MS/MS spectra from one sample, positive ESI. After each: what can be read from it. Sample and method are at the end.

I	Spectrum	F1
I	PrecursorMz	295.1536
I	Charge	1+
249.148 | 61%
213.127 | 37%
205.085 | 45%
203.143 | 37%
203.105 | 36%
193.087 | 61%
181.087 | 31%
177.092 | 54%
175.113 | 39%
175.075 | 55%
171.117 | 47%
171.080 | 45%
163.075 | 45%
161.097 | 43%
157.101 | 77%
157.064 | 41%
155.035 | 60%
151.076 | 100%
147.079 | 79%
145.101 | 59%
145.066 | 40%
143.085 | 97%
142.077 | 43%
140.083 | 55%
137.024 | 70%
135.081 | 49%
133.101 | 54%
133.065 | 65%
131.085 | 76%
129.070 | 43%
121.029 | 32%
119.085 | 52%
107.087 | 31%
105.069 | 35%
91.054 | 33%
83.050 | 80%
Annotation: Ion C16H23O5+, likely [M+H]+ of C16H22O5; structure open. (p = 0.80). RT 3.2 min.
Peak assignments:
  249.148: C15H21O3+ (CH2O2 lost)
  213.127: C15H17O+ (CH6O4 lost)
  205.085: C12H13O3+ (C4H10O2 lost)
  203.143: C14H19O+ (C2H4O4 lost)
  193.087: C11H13O3+ (C5H10O2 lost)
  181.087: C10H13O3+ (C6H10O2 lost)
  177.092: C11H13O2+ (C5H10O3 lost)
  175.075: C11H11O2+ (C5H12O3 lost)
  171.117: C13H15+ (C3H8O5 lost)
  163.075: C10H11O2+ (C6H12O3 lost)
  161.097: C11H13O+ (C5H10O4 lost)
  157.101: C12H13+ (C4H10O5 lost)
  157.064: C11H9O+ (C5H14O4 lost)
  155.035: C7H7O4+ (C9H16O lost)
  151.076: C9H11O2+ (C7H12O3 lost)
  145.101: C11H13+ (C5H10O5 lost)
  145.066: C10H9O+ (C6H14O4 lost)
  143.085: C11H11+ (C5H12O5 lost)
  142.077: C11H10+•
  137.024: C7H5O3+ (C9H18O2 lost)
  135.081: C9H11O+ (C7H12O4 lost)
  133.101: C10H13+ (C6H10O5 lost)
  133.065: C9H9O+ (C7H14O4 lost)
  131.085: C10H11+ (C6H12O5 lost)
  129.070: C10H9+ (C6H14O5 lost)
  121.029: C7H5O2+ (C9H18O3 lost)
  119.085: C9H11+ (C7H12O5 lost)
  107.087: C8H11+ (C8H12O5 lost)
  105.069: C8H9+ (C8H14O5 lost)
  91.054: C7H7+
  83.050: C5H7O+

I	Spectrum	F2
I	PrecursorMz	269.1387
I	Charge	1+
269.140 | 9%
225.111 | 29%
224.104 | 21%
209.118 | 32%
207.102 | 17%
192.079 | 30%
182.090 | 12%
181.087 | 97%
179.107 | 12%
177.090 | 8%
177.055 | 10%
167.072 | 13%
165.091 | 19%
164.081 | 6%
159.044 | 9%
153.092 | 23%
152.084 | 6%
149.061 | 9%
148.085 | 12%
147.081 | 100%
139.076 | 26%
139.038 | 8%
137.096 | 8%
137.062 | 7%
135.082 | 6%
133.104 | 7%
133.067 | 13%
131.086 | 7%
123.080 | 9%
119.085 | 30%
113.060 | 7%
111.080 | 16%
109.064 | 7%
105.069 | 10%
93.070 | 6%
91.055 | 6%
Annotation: Ion formula C14H21O5+; adduct and structure open. (p = 0.97). RT 3.2 min.
Peak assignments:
  269.140: precursor
  225.111: C12H17O4+ (C2H4O lost)
  224.104: C12H16O4+•
  209.118: C12H17O3+ (C2H4O2 lost)
  207.102: C12H15O3+ (C2H6O2 lost)
  192.079: C11H12O3+•
  181.087: C10H13O3+ (C4H8O2 lost)
  179.107: C11H15O2+ (C3H6O3 lost)
  167.072: C9H11O3+ (C5H10O2 lost)
  165.091: C10H13O2+ (C4H8O3 lost)
  153.092: C9H13O2+ (C5H8O3 lost)
  149.061: C9H9O2+ (C5H12O3 lost)
  147.081: C10H11O+ (C4H10O4 lost)
  139.076: C8H11O2+ (C6H10O3 lost)
  139.038: C7H7O3+ (C7H14O2 lost)
  137.096: C9H13O+ (C5H8O4 lost)
  135.082: C9H11O+ (C5H10O4 lost)
  131.086: C10H11+ (C4H10O5 lost)
  119.085: C9H11+ (C5H10O5 lost)
  113.060: C6H9O2+ (C8H12O3 lost)
  111.080: C7H11O+ (C7H10O4 lost)
  109.064: C7H9O+ (C7H12O4 lost)
  105.069: C8H9+ (C6H12O5 lost)
  93.070: C7H9+ (C7H12O5 lost)
  91.055: C7H7+ (C7H14O5 lost)

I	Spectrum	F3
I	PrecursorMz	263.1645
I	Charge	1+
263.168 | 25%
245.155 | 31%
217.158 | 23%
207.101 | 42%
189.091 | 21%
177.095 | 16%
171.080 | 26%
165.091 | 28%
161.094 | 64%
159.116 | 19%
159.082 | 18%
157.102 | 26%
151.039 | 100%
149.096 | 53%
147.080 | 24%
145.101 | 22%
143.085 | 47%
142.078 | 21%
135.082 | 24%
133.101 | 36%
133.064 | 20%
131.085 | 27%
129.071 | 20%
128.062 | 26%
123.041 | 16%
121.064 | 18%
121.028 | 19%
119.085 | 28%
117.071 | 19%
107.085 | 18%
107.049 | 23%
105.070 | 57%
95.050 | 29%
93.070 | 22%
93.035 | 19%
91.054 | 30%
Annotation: Ion formula C16H23O3+; adduct and structure open. (p = 1.00). RT 3.2 min.
Peak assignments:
  263.168: precursor
  245.155: C16H21O2+ (H2O lost)
  217.158: C15H21O+ (CH2O2 lost)
  207.101: C12H15O3+ (C4H8 lost)
  189.091: C12H13O2+ (C4H10O lost)
  165.091: C10H13O2+ (C6H10O lost)
  159.116: C12H15+ (C4H8O3 lost)
  157.102: C12H13+ (C4H10O3 lost)
  151.039: C8H7O3+ (C8H16 lost)
  149.096: C10H13O+ (C6H10O2 lost)
  147.080: C10H11O+ (C6H12O2 lost)
  145.101: C11H13+ (C5H10O3 lost)
  143.085: C11H11+ (C5H12O3 lost)
  142.078: C11H10+•
  135.082: C9H11O+ (C7H12O2 lost)
  133.101: C10H13+ (C6H10O3 lost)
  133.064: C9H9O+ (C7H14O2 lost)
  131.085: C10H11+ (C6H12O3 lost)
  129.071: C10H9+ (C6H14O3 lost)
  128.062: C10H8+•
  121.028: C7H5O2+ (C9H18O lost)
  119.085: C9H11+ (C7H12O3 lost)
  117.071: C9H9+ (C7H14O3 lost)
  107.085: C8H11+ (C8H12O3 lost)
  107.049: C7H7O+ (C9H16O2 lost)
  105.070: C8H9+ (C8H14O3 lost)
  95.050: C6H7O+ (C10H16O2 lost)
  93.070: C7H9+ (C9H14O3 lost)
  93.035: C6H5O+ (C10H18O2 lost)
  91.054: C7H7+ (C9H16O3 lost)

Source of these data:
Mass spectrometer: impact HD
Preparation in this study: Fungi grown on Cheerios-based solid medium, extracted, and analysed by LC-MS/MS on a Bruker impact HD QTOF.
Run type: medium control
Medium: Cheerios-based medium
Material: fungal culture extract
Study: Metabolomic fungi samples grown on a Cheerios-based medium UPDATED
Keywords: Metabolomic, fungi, Microbes, Cheerios
Accession: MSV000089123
